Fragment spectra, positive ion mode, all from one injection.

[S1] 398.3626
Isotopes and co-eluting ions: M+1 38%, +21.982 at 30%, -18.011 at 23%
Main peaks (15-100%):
116.107 [C6H14NO+] 134.117 [C6H16NO2+] 380.352 [C24H46NO2+ (H2O lost)] 398.363 [C24H48NO3+ (precursor)]
Other peaks (0-15%):
78.002 79.878 94.048 229.080 325.023
Best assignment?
Ion C24H48NO3+, likely [M+H]+ of C24H47NO3; structure open. Likely class: Fatty Acyls. Observed at 27.3 min. CE 23.

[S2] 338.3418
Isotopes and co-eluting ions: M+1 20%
Main peaks (15-100%):
338.342 [C22H44NO+ (precursor)]
Other peaks (0-15%):
57.070 [C4H9+] 69.070 [C5H9+] 81.070 [C6H9+] 83.085 [C6H11+] 97.101 [C7H13+] 100.075 [C5H10NO+] 109.101 [C8H13+] 111.117 [C8H15+] 114.091 [C6H12NO+] 125.132 [C9H17+] 128.108 [C7H14NO+] 135.117 [C10H15+] 142.123 [C8H16NO+] 177.164 [C13H21+] 198.185 [C12H24NO+] 226.217 [C14H28NO+] 231.098 254.247 [C16H32NO+ (C6H12 lost)] 256.264 [C16H34NO+ (C6H10 lost)] 268.265 282.279 [C18H36NO+ (C4H8 lost)] 303.304 [C22H39+ (H2O + NH3 lost)] 321.315 [C22H41O+ (NH3 lost)]
Best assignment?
Ion C22H44NO+, likely [M+H]+ of C22H43NO; structure open. Likely class: Fatty Acyls. Observed at 27.4 min. CE 23.

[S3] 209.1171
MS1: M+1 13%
Main peaks (15-100%):
135.080 [C9H11O+ (C3H6O2 lost)] 209.117 [C12H17O3+ (precursor)]
Other peaks (0-15%):
109.868
What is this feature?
The ion is C12H17O3+. Observed at 26.9 min. CE 23.

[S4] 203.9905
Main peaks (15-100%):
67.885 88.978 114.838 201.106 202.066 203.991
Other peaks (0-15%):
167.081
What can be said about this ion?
Not annotated. Observed at 26.2 min. CE 23.

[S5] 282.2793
Main peaks (15-100%):
282.279 [C18H36NO+ (precursor)]
Other peaks (0-15%):
57.072 97.101 [C7H13+] 191.182 241.952 247.241 [C18H31+ (H2O + NH3 lost)] 249.941 265.252 [C18H33O+ (NH3 lost)]
Identity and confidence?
The ion is C18H36NO+. Observed at 27.1 min. CE 23.

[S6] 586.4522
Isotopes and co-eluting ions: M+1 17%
Main peaks (15-100%):
89.060 [C4H9O2+] 133.086 [C6H13O3+] 155.181 297.307 409.174 569.426 [C29H61O10+ (NH3 lost)]
Best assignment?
Ion C29H64NO10+, likely [M+NH4]+ of C29H60O10; structure open. Likely class: Organooxygen compounds. Observed at 26.6 min. CE 23.
Ranked candidates for C29H60O10 [M+NH4]+: CCCCCCCCCCCOCCOCCOCCOCCOCCOCCOCCOCCOCCO 45%; none of these 55%

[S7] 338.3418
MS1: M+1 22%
Main peaks (15-100%):
338.342 [C22H44NO+ (precursor)]
Other peaks (0-15%):
173.181 291.347 303.305 [C22H39+ (H2O + NH3 lost)] 321.315 [C22H41O+ (NH3 lost)]
Identity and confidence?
The ion is C22H44NO+. Observed at 26.9 min. CE 23.

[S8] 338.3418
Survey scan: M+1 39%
Main peaks (15-100%):
338.342 [C22H44NO+ (precursor)]
Other peaks (0-15%):
57.070 [C4H9+] 111.915 219.760 321.315 [C22H41O+ (NH3 lost)]
What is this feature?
The ion is C22H44NO+. Observed at 26.7 min. CE 23.

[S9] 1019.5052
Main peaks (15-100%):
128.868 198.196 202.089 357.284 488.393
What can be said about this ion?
No confident match or formula. Observed at 27.3 min. CE 23.

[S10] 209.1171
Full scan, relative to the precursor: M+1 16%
Main peaks (15-100%):
135.080 [C9H11O+ (C3H6O2 lost)] 209.117 [C12H17O3+ (precursor)]
Other peaks (0-15%):
149.024
Which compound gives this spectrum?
The ion is C12H17O3+. Observed at 26.7 min. CE 23.

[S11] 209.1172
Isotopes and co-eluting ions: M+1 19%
Main peaks (15-100%):
135.080 [C9H11O+ (C3H6O2 lost)] 209.117 [C12H17O3+ (precursor)]
Other peaks (0-15%):
101.877 149.023
Identity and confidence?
The ion is C12H17O3+. Observed at 27.2 min. CE 23.

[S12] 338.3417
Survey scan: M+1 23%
Main peaks (15-100%):
338.342 [C22H44NO+ (precursor)]
Other peaks (0-15%):
58.000 88.978 123.145 124.850 131.148 135.117 [C10H15+] 203.953 268.265 303.305 [C22H39+ (H2O + NH3 lost)] 321.316 [C22H41O+ (NH3 lost)]
Identity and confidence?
The ion is C22H44NO+. Observed at 27.2 min. CE 23.

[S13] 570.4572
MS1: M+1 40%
Main peaks (15-100%):
89.060 [C4H9O2+] 133.086 [C6H13O3+] 177.112 [C8H17O4+] 371.227 [C16H35O9+] 570.456 [C29H64NO9+ (precursor)]
What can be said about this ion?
Ion C29H64NO9+, likely [M+NH4]+ of C29H60O9; structure open. Observed at 26.7 min. CE 23.
Ranked candidates for C29H60O9 [M+NH4]+: CCCCCCCCCCCC(C)OCCOCCOCCOCCOCCOCCOCCOCCO 23%; CCCCCCCCCCCCCOCCOCCOCCOCCOCCOCCOCCOCCO 6%; CCCCCCC(CCCCCC)OCCOCCOCCOCCOCCOCCOCCOCCO (in silico) 3%; none of these 68%

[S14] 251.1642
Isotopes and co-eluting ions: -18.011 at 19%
Main peaks (15-100%):
75.044 [C3H7O2+] 117.091 [C6H13O2+] 135.080 [C9H11O+] 251.164 [C15H23O3+ (precursor)]
Other peaks (0-15%):
227.075
Annotation?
The ion is C15H23O3+. Observed at 26.5 min. CE 23.

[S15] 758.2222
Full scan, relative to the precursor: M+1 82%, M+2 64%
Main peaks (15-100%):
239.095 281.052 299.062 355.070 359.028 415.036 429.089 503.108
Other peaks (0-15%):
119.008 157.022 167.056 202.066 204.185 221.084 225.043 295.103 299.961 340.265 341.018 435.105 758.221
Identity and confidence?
Unknown. Observed at 26.4 min. CE 23.

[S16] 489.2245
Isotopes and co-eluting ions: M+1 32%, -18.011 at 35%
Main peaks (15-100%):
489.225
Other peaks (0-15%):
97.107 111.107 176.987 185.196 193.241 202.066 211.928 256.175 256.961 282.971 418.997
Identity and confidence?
Unassigned. Observed at 26.4 min. CE 23.

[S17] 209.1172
Main peaks (15-100%):
135.080 [C9H11O+ (C3H6O2 lost)] 209.117 [C12H17O3+ (precursor)]
Other peaks (0-15%):
149.023
What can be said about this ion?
The ion is C12H17O3+. Observed at 27.4 min. CE 23.

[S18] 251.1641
Main peaks (15-100%):
75.044 [C3H7O2+] 135.080 [C9H11O+] 251.164 [C15H23O3+ (precursor)]
Other peaks (0-15%):
117.091 [C6H13O2+] 136.928 177.127 [C12H17O+ (C3H6O2 lost)]
Best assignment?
The ion is C15H23O3+. Observed at 26.9 min. CE 23.

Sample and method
Organism: Homo sapiens
Mass spectrometer: Thermo Orbitrap Exploris 240
Strain: HFF-hTERT fibroblasts
Material: cultured fibroblast cells
Treatment: mock infection
Time: 72 hours post infection
Run details: infection status: Uninfected
Title: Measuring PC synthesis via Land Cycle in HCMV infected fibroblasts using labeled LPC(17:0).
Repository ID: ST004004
